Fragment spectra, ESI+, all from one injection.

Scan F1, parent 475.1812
	95.0497(9999) C6H7O+
	145.1013(3530) C11H13+
	93.0705(2671) C7H9+
	105.0703(2649) C8H9+
	191.1068(2510) C12H15O2+
	81.0706(2250) C6H9+
	187.1119(2180) C13H15O+
	163.1118(2130) C11H15O+
	121.1015(2049) C9H13+
	233.1174(1980) C14H17O3+
	209.1173(1910) C12H17O3+
	69.0708(1739) C5H9+
	205.1227(1700) C13H17O2+
	159.1167(1520) C12H15+
	109.0651(1500) C7H9O+
	215.1074(1470) C14H15O2+
	91.0548(1460) C7H7+
	107.0860(1429) C8H11+
	231.0503(1350) C9H11O7+
	251.1286(1340) C14H19O4+
	131.0858(1280) C10H11+
	79.0549(1190) C6H7+
Call: Best ion formula, uncertain: C21H31O12+. Estimated probability 0.85. CE 27.5.

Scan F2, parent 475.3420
	409.3102(9999) C28H41O2+ loss of CH6O3
	439.3212(6171) C29H43O3+ loss of 2 H2O
	95.0861(4431) C7H11+
	203.1434(4331) C14H19O+
	107.0860(3520) C8H11+
	109.1016(3278) C8H13+
	93.0705(3230) C7H9+
	119.0858(3220) C9H11+
	105.0703(3010) C8H9+
	81.0706(2590) C6H9+
	421.3092(2430)
	133.1015(2330) C10H13+
	145.1014(2230) C11H13+
	121.1014(2140) C9H13+
	205.1589(1889) C14H21O+
	159.1170(1839) C12H15+
	67.0551(1660) C5H7+
	187.1482(1660) C14H19+
	131.0857(1560) C10H11+
	147.1171(1510) C11H15+
	91.0549(1500) C7H7+
	95.0498(1410) C6H7O+
Call: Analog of Platicodigenin (CC1(C)CCC2(C(=O)O)C(O)CC3(C)C(=CCC4C5(C)CC(O)C(O)C(CO)(CO)C5CCC43C)C2C1); mass difference -46.0055, -CH2O2. 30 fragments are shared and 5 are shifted. That gives C29H46O5 ([M+H]+). The link is tentative. CE 27.5.

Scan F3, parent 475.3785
	107.0860(9999) C8H11+
	95.0861(8847) C7H11+
	119.0859(8490) C9H11+
	109.1016(7958) C8H13+
	135.1170(7558) C10H15+
	133.1013(7270) C10H13+
	189.1640(6782) C14H21+
	121.1015(6767) C9H13+
	207.1746(6440) C14H23O+
	457.3693(6240) C30H49O3+ loss of H2O
	93.0705(5688) C7H9+
	81.0706(5571) C6H9+
	105.0704(4550) C8H9+
	147.1169(4509) C11H15+
	123.1171(4170) C9H15+
	439.3596(4170)
	67.0551(3789) C5H7+
	159.1171(3410) C12H15+
	69.0707(3401) C5H9+
	99.0810(3200) C6H11O+
	145.1014(3130) C11H13+
	175.1484(2990) C13H19+
Call: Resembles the [M+H-H2O]+ spectrum of Panaxatriol (CC1(C)CCCC(C)(C2CCC3(C)C2C(O)CC2C4(C)CCC(O)C(C)(C)C4C(O)CC23C)O1, m/z 459.3833); the precursor differs by +O. (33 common, 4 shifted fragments) That gives C30H51O4+. Probably an extra oxygen (hydroxylated or oxidized form); the site is not known. Treat the relationship as a lead only. CE 27.5.

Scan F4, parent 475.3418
	165.0912(9999) C10H13O2+
	137.0962(1180) C9H13O+
	205.1223(780) C13H17O2+
	109.1016(690) C8H13+
	81.0705(590) C6H9+
	67.0551(530) C5H7+
	95.0861(490) C7H11+
Call: The ion is C29H47O5+. Estimated probability 0.99. CE 27.5.

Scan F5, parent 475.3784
	95.0861(9999) C7H11+
	207.1745(9418) C14H23O+
	189.1640(7538) C14H21+
	119.0859(6659) C9H11+
	107.0860(6581) C8H11+
	81.0706(6459) C6H9+
	121.1015(6259) C9H13+
	439.3590(6030) C30H47O2+ loss of 2 H2O
	133.1014(5991) C10H13+
	109.1016(5927) C8H13+
	201.1637(5429) C15H21+
	69.0707(4440) C5H9+
	105.0704(4240) C8H9+
	135.1170(4040) C10H15+
	93.0705(3999) C7H9+
	147.1169(3789) C11H15+
	123.1172(3701) C9H15+
	159.1169(3479) C12H15+
	145.1014(3291) C11H13+
	137.1326(3239) C10H17+
	67.0551(3020) C5H7+
	457.3740(2539)
Call: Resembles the [M+H-H2O]+ spectrum of Protopanaxatriol (CC(C)=CCCC(C)(O)C1CCC2(C)C1C(O)CC1C3(C)CCC(O)C(C)(C)C3C(O)CC12C, m/z 459.3833); the precursor differs by +O. (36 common, 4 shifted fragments) That gives C30H51O4+. Reads as an extra oxygen (hydroxylated or oxidized form). The formula is firmer than the structure. CE 27.5.

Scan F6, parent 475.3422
	165.0912(9999) C10H13O2+
	137.0961(1300) C9H13O+
	109.1016(750) C8H13+
	205.1226(640) C13H17O2+
	81.0706(580) C6H9+
	67.0551(530) C5H7+
	95.0861(530) C7H11+
Call: The ion is C29H47O5+. Estimated probability 0.99. CE 27.5.

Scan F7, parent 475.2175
	209.1537(9999) C13H21O2+
	149.0962(8440) C10H13O+
	85.0291(6808) C4H5O2+
	191.1432(6510) C13H19O+
	99.0446(6050) C5H7O2+
	227.1640(5462) C13H23O3+
	107.0859(5000) C8H11+
	121.1014(4914) C9H13+
	127.0392(4290) C6H7O3+
	93.0705(4129) C7H9+
	95.0861(3867) C7H11+
	95.0498(3815) C6H7O+
	69.0343(3742) C4H5O+
	81.0706(3690) C6H9+
	109.0288(3529) C6H5O2+
	87.0082(3154) C3H3O3+
	71.0499(2931) C4H7O+
	81.0342(2931) C5H5O+
	151.1119(2844) C10H15O+
	105.0702(2769) C8H9+
	97.0289(2644) C5H5O2+
	123.0807(2481) C8H11O+
Call: Ion C22H35O11+; neutral C22H34O11, RDBE 6; structure open. CE 27.5.

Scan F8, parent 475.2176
	209.1537(9999) C13H21O2+
	99.0445(7908) C5H7O2+
	227.1642(7375) C13H23O3+
	85.0290(7233) C4H5O2+
	149.0963(6599) C10H13O+
	191.1431(5654) C13H19O+
	107.0859(5482) C8H11+
	127.0392(5094) C6H7O3+
	95.0497(4561) C6H7O+
	121.1016(4514) C9H13+
	69.0343(4490) C4H5O+
	93.0703(3785) C7H9+
	95.0860(3687) C7H11+
	151.1118(3495) C10H15O+
	81.0341(3421) C5H5O+
	71.0499(3299) C4H7O+
	81.0706(3276) C6H9+
	475.2231(3154) C22H35O11+ (precursor)
	149.1325(3107) C11H17+
	97.0290(3057) C5H5O2+
	69.0912(3033)
	173.1323(3009) C13H17+
Call: The ion is C22H35O11+. Estimated probability 0.93. CE 27.5.

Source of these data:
Source given for the study: Platycodon grandiflorus
Mass spectrometer: Q Exactive
Study: Reference metabolome of Platycodon grandiflorus, several tissues, redundant spectra removed
